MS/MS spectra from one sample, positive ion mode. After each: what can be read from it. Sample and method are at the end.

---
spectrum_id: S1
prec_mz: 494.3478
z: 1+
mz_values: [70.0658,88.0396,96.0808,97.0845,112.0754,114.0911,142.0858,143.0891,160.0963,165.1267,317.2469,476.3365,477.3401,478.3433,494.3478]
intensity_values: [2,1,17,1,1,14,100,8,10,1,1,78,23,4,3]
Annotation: Likely formula C28H47NO6 ([M+H]+, ion C28H48NO6+). RT = 8.6 min.
Annotated peaks: 96.0808 = C6H10N+; 114.0911 = C6H12NO+; 142.0858 = C7H12NO2+; 160.0963 = C7H14NO3+; 476.3365 = C28H46NO5+ loss of H2O; 494.3478 = C28H48NO6+ (precursor)

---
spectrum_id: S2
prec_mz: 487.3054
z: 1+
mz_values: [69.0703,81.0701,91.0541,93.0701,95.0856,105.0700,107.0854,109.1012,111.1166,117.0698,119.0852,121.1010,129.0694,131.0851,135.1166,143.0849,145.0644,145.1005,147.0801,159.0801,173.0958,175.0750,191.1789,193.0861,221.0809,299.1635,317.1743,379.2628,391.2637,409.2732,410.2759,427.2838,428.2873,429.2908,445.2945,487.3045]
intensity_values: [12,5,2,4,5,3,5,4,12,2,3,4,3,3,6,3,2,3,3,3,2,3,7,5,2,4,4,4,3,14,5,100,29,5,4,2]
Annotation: Ion formula C29H43O6+; adduct and structure open. RT = 8.6 min.
Annotated peaks: 69.0703 = C5H9+; 81.0701 = C6H9+; 95.0856 = C7H11+; 107.0854 = C8H11+; 111.1166 = C8H15+; 135.1166 = C10H15+; 191.1789 = C14H23+; 193.0861 = C11H13O3+; 409.2732 = C27H37O3+ loss of C2H6O3; 427.2838 = C27H39O4+ loss of C2H4O2; 445.2945 = C27H41O5+ loss of C2H2O; 487.3045 = C29H43O6+ (precursor)

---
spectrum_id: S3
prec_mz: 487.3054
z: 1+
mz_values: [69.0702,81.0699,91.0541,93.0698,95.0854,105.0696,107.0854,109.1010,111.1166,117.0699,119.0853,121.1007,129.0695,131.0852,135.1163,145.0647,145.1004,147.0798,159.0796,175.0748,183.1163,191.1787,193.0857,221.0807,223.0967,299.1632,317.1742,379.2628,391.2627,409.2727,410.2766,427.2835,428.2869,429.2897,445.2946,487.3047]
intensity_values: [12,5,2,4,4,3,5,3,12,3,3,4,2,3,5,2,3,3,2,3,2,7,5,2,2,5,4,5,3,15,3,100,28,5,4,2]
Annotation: Ion formula C29H43O6+; adduct and structure open. RT = 8.6 min.
Annotated peaks: 69.0702 = C5H9+; 81.0699 = C6H9+; 95.0854 = C7H11+; 107.0854 = C8H11+; 111.1166 = C8H15+; 121.1007 = C9H13+; 135.1163 = C10H15+; 191.1787 = C14H23+; 193.0857 = C11H13O3+; 299.1632 = C19H23O3+; 379.2628 = C26H35O2+; 409.2727 = C27H37O3+ loss of C2H6O3; 427.2835 = C27H39O4+ loss of C2H4O2; 445.2946 = C27H41O5+ loss of C2H2O; 487.3047 = C29H43O6+ (precursor)

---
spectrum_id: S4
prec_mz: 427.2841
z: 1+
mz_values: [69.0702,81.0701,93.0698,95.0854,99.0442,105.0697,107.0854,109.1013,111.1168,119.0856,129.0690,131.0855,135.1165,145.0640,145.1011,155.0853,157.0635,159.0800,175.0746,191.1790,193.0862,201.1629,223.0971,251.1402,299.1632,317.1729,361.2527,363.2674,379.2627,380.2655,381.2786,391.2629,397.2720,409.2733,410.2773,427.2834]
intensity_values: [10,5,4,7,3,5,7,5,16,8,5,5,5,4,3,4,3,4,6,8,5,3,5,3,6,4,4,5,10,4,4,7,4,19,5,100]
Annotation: Ion formula C27H39O4+; adduct and structure open. RT = 8.6 min.
Annotated peaks: 69.0702 = C5H9+; 81.0701 = C6H9+; 93.0698 = C7H9+; 95.0854 = C7H11+; 99.0442 = C5H7O2+; 105.0697 = C8H9+; 107.0854 = C8H11+; 109.1013 = C8H13+; 111.1168 = C8H15+; 119.0856 = C9H11+; 129.0690 = C10H9+; 131.0855 = C10H11+; 135.1165 = C10H15+; 145.0640 = C10H9O+; 145.1011 = C11H13+; 155.0853 = C12H11+; 159.0800 = C11H11O+; 175.0746 = C11H11O2+; 191.1790 = C14H23+; 193.0862 = C11H13O3+; 201.1629 = C15H21+; 223.0971 = C12H15O4+; 299.1632 = C19H23O3+; 361.2527 = C26H33O+ loss of CH6O3; 363.2674 = C26H35O+ loss of CH2O2 + H2O; 379.2627 = C26H35O2+ loss of CH4O2; 381.2786 = C26H37O2+ loss of CH2O2; 391.2629 = C27H35O2+ loss of 2 H2O; 409.2733 = C27H37O3+ loss of H2O; 427.2834 = C27H39O4+ (precursor)

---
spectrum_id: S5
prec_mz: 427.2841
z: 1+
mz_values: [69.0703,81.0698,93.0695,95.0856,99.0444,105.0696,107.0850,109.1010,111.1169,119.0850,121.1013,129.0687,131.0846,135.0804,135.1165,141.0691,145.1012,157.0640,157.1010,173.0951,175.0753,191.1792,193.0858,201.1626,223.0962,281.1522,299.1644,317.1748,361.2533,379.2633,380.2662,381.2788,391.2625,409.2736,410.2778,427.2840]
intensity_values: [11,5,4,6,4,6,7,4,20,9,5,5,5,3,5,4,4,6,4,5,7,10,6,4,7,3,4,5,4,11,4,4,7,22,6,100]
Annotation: Ion formula C27H39O4+; adduct and structure open. RT = 8.7 min.
Annotated peaks: 69.0703 = C5H9+; 81.0698 = C6H9+; 93.0695 = C7H9+; 95.0856 = C7H11+; 99.0444 = C5H7O2+; 105.0696 = C8H9+; 107.0850 = C8H11+; 109.1010 = C8H13+; 111.1169 = C8H15+; 119.0850 = C9H11+; 121.1013 = C9H13+; 131.0846 = C10H11+; 135.0804 = C9H11O+; 135.1165 = C10H15+; 141.0691 = C11H9+; 145.1012 = C11H13+; 157.0640 = C11H9O+; 157.1010 = C12H13+; 173.0951 = C12H13O+; 175.0753 = C11H11O2+; 191.1792 = C14H23+; 193.0858 = C11H13O3+; 223.0962 = C12H15O4+; 299.1644 = C19H23O3+; 317.1748 = C19H25O4+; 361.2533 = C26H33O+ loss of CH6O3; 379.2633 = C26H35O2+ loss of CH4O2; 381.2788 = C26H37O2+ loss of CH2O2; 391.2625 = C27H35O2+ loss of 2 H2O; 409.2736 = C27H37O3+ loss of H2O; 427.2840 = C27H39O4+ (precursor)

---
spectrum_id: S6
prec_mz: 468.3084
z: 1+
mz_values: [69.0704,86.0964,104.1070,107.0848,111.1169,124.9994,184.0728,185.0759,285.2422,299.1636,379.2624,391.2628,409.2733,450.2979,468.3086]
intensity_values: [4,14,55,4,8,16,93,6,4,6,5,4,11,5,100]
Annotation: lysophosphatidylcholine; LPC 14:0; C22H46NO7P; [M+H]+. RT = 8.7 min.
Annotated peaks: 69.0704 = C5H9+; 86.0964 = C5H12N+; 104.1070 = C5H14NO+; 111.1169 = C8H15+; 124.9994 = C2H6O4P+; 184.0728 = C5H15NO4P+; 285.2422 = C17H33O3+; 450.2979 = C22H45NO6P+ loss of H2O; 468.3086 = C22H47NO7P+ (precursor)

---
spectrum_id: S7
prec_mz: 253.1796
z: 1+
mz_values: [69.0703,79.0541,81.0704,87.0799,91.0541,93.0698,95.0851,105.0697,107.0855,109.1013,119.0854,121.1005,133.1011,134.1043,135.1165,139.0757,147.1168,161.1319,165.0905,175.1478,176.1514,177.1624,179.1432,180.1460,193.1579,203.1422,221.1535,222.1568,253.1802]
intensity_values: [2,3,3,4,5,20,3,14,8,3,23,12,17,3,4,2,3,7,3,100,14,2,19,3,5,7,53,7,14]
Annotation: Likely formula C15H24O3 ([M+H]+, ion C15H25O3+). RT = 8.8 min.
Annotated peaks: 91.0541 = C7H7+; 93.0698 = C7H9+; 105.0697 = C8H9+; 107.0855 = C8H11+; 119.0854 = C9H11+; 121.1005 = C9H13+; 133.1011 = C10H13+; 135.1165 = C10H15+; 161.1319 = C12H17+ loss of C3H8O3; 175.1478 = C13H19+ loss of C2H6O3; 179.1432 = C12H19O+ loss of C3H6O2; 193.1579 = C13H21O+ loss of C2H4O2; 203.1422 = C14H19O+ loss of CH6O2; 221.1535 = C14H21O2+ loss of CH4O; 253.1802 = C15H25O3+ (precursor)

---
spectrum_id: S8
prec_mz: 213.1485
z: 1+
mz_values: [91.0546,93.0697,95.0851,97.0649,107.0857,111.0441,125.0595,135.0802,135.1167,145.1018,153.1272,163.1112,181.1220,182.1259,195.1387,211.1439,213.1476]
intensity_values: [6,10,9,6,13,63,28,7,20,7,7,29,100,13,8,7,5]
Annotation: Ion formula C12H21O3+; adduct and structure open. RT = 8.8 min.
Annotated peaks: 91.0546 = C7H7+; 93.0697 = C7H9+; 95.0851 = C7H11+; 97.0649 = C6H9O+; 107.0857 = C8H11+; 111.0441 = C6H7O2+; 125.0595 = C7H9O2+ loss of C5H12O; 135.0802 = C9H11O+ loss of C3H10O2; 135.1167 = C10H15+ loss of C2H6O3; 145.1018 = C11H13+ loss of CH8O3; 153.1272 = C10H17O+ loss of C2H4O2; 163.1112 = C11H15O+ loss of CH6O2; 181.1220 = C11H17O2+ loss of CH4O; 195.1387 = C12H19O2+ loss of H2O

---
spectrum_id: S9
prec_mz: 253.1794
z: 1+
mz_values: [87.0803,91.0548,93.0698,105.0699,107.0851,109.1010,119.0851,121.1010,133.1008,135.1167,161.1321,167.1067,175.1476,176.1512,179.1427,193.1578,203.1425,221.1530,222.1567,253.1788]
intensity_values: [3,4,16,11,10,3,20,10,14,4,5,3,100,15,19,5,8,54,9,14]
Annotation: Likely formula C15H24O3 ([M+H]+, ion C15H25O3+). RT = 8.8 min.
Annotated peaks: 93.0698 = C7H9+; 105.0699 = C8H9+; 107.0851 = C8H11+; 119.0851 = C9H11+; 121.1010 = C9H13+; 133.1008 = C10H13+; 135.1167 = C10H15+; 161.1321 = C12H17+ loss of C3H8O3; 175.1476 = C13H19+ loss of C2H6O3; 179.1427 = C12H19O+ loss of C3H6O2; 193.1578 = C13H21O+ loss of C2H4O2; 203.1425 = C14H19O+ loss of CH6O2; 221.1530 = C14H21O2+ loss of CH4O; 253.1788 = C15H25O3+ (precursor)

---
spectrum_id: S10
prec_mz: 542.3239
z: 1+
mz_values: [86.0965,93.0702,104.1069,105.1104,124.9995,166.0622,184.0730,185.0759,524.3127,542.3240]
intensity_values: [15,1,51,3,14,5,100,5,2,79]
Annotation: lysophosphatidylcholine; LPC 20:5; C28H48NO7P; [M+H]+. RT = 8.8 min.
Annotated peaks: 86.0965 = C5H12N+; 104.1069 = C5H14NO+; 124.9995 = C2H6O4P+; 166.0622 = C5H13NO3P+; 184.0730 = C5H15NO4P+; 542.3240 = C28H49NO7P+ (precursor)

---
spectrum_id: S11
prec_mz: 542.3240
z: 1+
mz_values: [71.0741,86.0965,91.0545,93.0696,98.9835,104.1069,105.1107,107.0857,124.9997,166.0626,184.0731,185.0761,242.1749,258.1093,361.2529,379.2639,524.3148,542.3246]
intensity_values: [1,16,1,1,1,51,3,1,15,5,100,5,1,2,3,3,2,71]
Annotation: LPC 20:5, C28H48NO7P, [M+H]+; lysophosphatidylcholine by its class-specific fragments. The chain is known only by its carbons and double bonds. RT = 8.9 min.
Annotated peaks: 86.0965 = C5H12N+; 104.1069 = C5H14NO+; 124.9997 = C2H6O4P+; 166.0626 = C5H13NO3P+; 184.0731 = C5H15NO4P+; 542.3246 = C28H49NO7P+ (precursor)

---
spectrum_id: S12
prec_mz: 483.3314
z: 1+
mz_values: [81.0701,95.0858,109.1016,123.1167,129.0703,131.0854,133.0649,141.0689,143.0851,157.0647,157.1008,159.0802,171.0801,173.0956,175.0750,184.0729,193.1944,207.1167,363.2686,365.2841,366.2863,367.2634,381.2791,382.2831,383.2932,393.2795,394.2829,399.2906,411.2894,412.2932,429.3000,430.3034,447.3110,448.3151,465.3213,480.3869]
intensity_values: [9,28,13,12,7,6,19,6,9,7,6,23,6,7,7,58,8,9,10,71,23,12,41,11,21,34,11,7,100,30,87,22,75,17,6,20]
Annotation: Best formula C27H46O7 as [M+H]+; not identified further. RT = 8.9 min.
Annotated peaks: 81.0701 = C6H9+; 95.0858 = C7H11+; 109.1016 = C8H13+; 123.1167 = C9H15+; 129.0703 = C10H9+; 131.0854 = C10H11+; 133.0649 = C9H9O+; 141.0689 = C11H9+; 143.0851 = C11H11+; 157.0647 = C11H9O+; 157.1008 = C12H13+; 159.0802 = C11H11O+; 171.0801 = C12H11O+; 173.0956 = C12H13O+; 175.0750 = C11H11O2+; 184.0729 = C9H12O4+•; 193.1944 = C14H25+; 207.1167 = C16H15+; 363.2686 = C26H35O+; 365.2841 = C26H37O+; 367.2634 = C25H35O2+; 381.2791 = C26H37O2+; 383.2932 = C26H39O2+; 393.2795 = C27H37O2+ loss of H10O5; 399.2906 = C26H39O3+ loss of CH8O4; 411.2894 = C27H39O3+ loss of H8O4; 429.3000 = C27H41O4+ loss of 3 H2O; 447.3110 = C27H43O5+ loss of 2 H2O; 465.3213 = C27H45O6+ loss of H2O

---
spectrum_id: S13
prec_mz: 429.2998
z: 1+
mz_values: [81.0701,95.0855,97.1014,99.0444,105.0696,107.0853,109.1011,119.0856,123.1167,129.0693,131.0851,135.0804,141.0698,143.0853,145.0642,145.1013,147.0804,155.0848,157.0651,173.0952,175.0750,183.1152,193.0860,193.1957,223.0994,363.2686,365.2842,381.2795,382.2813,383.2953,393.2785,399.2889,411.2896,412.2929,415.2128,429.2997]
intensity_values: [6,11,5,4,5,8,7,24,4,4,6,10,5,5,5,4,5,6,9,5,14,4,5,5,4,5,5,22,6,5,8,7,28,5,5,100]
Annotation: Ion formula C27H41O4+; adduct and structure open. RT = 8.9 min.
Annotated peaks: 81.0701 = C6H9+; 95.0855 = C7H11+; 97.1014 = C7H13+; 99.0444 = C5H7O2+; 105.0696 = C8H9+; 107.0853 = C8H11+; 109.1011 = C8H13+; 119.0856 = C9H11+; 123.1167 = C9H15+; 129.0693 = C10H9+; 131.0851 = C10H11+; 135.0804 = C9H11O+; 141.0698 = C11H9+; 143.0853 = C11H11+; 145.0642 = C10H9O+; 145.1013 = C11H13+; 147.0804 = C10H11O+; 155.0848 = C12H11+; 157.0651 = C11H9O+; 173.0952 = C12H13O+; 175.0750 = C11H11O2+; 193.0860 = C11H13O3+; 193.1957 = C14H25+; 363.2686 = C26H35O+ loss of CH6O3; 365.2842 = C26H37O+ loss of CH2O2 + H2O; 381.2795 = C26H37O2+ loss of CH4O2; 383.2953 = C26H39O2+ loss of CH2O2; 393.2785 = C27H37O2+ loss of 2 H2O; 399.2889 = C26H39O3+ loss of CH2O; 411.2896 = C27H39O3+ loss of H2O; 429.2997 = C27H41O4+ (precursor)

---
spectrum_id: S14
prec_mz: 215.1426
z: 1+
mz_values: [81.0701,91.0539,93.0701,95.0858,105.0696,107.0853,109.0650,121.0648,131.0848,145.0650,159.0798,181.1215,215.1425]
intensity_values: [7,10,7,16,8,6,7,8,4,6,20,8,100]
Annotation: Ion formula C15H19O+; adduct and structure open. RT = 8.9 min.
Annotated peaks: 81.0701 = C6H9+; 91.0539 = C7H7+; 93.0701 = C7H9+; 95.0858 = C7H11+; 105.0696 = C8H9+; 107.0853 = C8H11+; 109.0650 = C7H9O+; 121.0648 = C8H9O+ loss of C7H10; 131.0848 = C10H11+ loss of C5H8O; 145.0650 = C10H9O+ loss of C5H10; 159.0798 = C11H11O+ loss of C4H8; 215.1425 = C15H19O+ (precursor)

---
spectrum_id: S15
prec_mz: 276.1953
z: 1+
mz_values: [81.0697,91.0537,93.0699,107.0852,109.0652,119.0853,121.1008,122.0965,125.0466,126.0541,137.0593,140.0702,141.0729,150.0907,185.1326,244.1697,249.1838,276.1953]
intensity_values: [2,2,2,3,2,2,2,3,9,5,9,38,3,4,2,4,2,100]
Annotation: Ion formula C17H26NO2+; adduct and structure open. RT = 9.0 min.
Annotated peaks: 81.0697 = C6H9+; 91.0537 = C7H7+; 93.0699 = C7H9+; 107.0852 = C8H11+; 109.0652 = C7H9O+; 119.0853 = C9H11+; 121.1008 = C9H13+; 122.0965 = C8H12N+; 125.0466 = C6H7NO2+•; 126.0541 = C6H8NO2+; 137.0593 = C8H9O2+; 140.0702 = C7H10NO2+; 150.0907 = C9H12NO+; 185.1326 = C14H17+ loss of C3H9NO2; 244.1697 = C16H22NO+ loss of CH4O; 276.1953 = C17H26NO2+ (precursor)

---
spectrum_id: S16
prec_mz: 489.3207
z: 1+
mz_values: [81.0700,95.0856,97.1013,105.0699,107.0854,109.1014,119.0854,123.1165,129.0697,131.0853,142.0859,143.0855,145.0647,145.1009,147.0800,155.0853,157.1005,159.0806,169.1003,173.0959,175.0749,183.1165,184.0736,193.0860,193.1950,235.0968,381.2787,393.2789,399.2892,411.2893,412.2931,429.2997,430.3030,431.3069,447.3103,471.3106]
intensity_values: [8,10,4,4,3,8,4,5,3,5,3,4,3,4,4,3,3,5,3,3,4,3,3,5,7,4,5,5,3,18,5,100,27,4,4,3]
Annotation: Ion formula C29H45O6+; adduct and structure open. RT = 9.0 min.
Annotated peaks: 81.0700 = C6H9+; 95.0856 = C7H11+; 109.1014 = C8H13+; 123.1165 = C9H15+; 131.0853 = C10H11+; 147.0800 = C10H11O+; 159.0806 = C11H11O+; 193.0860 = C11H13O3+; 193.1950 = C14H25+; 381.2787 = C26H37O2+; 393.2789 = C27H37O2+ loss of C2H8O4; 411.2893 = C27H39O3+ loss of C2H6O3; 429.2997 = C27H41O4+ loss of C2H4O2; 447.3103 = C27H43O5+ loss of C2H2O

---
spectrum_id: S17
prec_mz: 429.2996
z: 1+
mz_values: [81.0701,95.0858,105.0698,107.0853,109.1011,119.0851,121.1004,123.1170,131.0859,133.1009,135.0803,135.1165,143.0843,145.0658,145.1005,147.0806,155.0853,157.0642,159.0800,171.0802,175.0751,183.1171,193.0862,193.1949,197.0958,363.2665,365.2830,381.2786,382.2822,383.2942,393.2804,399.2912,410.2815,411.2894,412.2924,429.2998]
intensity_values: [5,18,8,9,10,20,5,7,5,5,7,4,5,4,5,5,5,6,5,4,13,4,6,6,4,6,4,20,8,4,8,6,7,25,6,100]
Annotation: Ion formula C27H41O4+; adduct and structure open. RT = 9.0 min.
Annotated peaks: 81.0701 = C6H9+; 95.0858 = C7H11+; 105.0698 = C8H9+; 107.0853 = C8H11+; 109.1011 = C8H13+; 119.0851 = C9H11+; 121.1004 = C9H13+; 123.1170 = C9H15+; 131.0859 = C10H11+; 133.1009 = C10H13+; 135.0803 = C9H11O+; 135.1165 = C10H15+; 145.1005 = C11H13+; 147.0806 = C10H11O+; 155.0853 = C12H11+; 157.0642 = C11H9O+; 159.0800 = C11H11O+; 171.0802 = C12H11O+; 175.0751 = C11H11O2+; 183.1171 = C14H15+; 193.0862 = C11H13O3+; 193.1949 = C14H25+; 197.0958 = C14H13O+; 365.2830 = C26H37O+ loss of CH2O2 + H2O; 381.2786 = C26H37O2+ loss of CH4O2; 383.2942 = C26H39O2+ loss of CH2O2; 410.2815 = C27H38O3+•; 411.2894 = C27H39O3+ loss of H2O; 429.2998 = C27H41O4+ (precursor)

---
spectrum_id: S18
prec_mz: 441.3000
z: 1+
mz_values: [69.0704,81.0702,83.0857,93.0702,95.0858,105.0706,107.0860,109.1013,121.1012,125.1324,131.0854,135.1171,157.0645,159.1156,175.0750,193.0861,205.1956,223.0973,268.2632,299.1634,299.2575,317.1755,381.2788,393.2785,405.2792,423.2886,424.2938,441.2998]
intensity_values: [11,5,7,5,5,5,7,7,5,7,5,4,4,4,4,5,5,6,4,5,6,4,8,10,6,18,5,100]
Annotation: Ion formula C28H41O4+; adduct and structure open. Likely class: Steroids and steroid derivatives. RT = 9.0 min.
Annotated peaks: 69.0704 = C5H9+; 81.0702 = C6H9+; 83.0857 = C6H11+; 93.0702 = C7H9+; 95.0858 = C7H11+; 105.0706 = C8H9+; 107.0860 = C8H11+; 109.1013 = C8H13+; 121.1012 = C9H13+; 125.1324 = C9H17+; 131.0854 = C10H11+; 135.1171 = C10H15+; 157.0645 = C11H9O+; 175.0750 = C11H11O2+; 193.0861 = C11H13O3+; 205.1956 = C15H25+; 223.0973 = C12H15O4+; 299.1634 = C19H23O3+; 299.2575 = C18H35O3+; 317.1755 = C19H25O4+; 381.2788 = C26H37O2+ loss of C2H4O2; 393.2785 = C27H37O2+ loss of CH4O2; 405.2792 = C28H37O2+ loss of 2 H2O; 423.2886 = C28H39O3+ loss of H2O; 441.2998 = C28H41O4+ (precursor)

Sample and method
Sample origin: Verongula (sponge)
Extract: dichloromethane-methanol (1:1)
Material: frozen sponge tissue
Method: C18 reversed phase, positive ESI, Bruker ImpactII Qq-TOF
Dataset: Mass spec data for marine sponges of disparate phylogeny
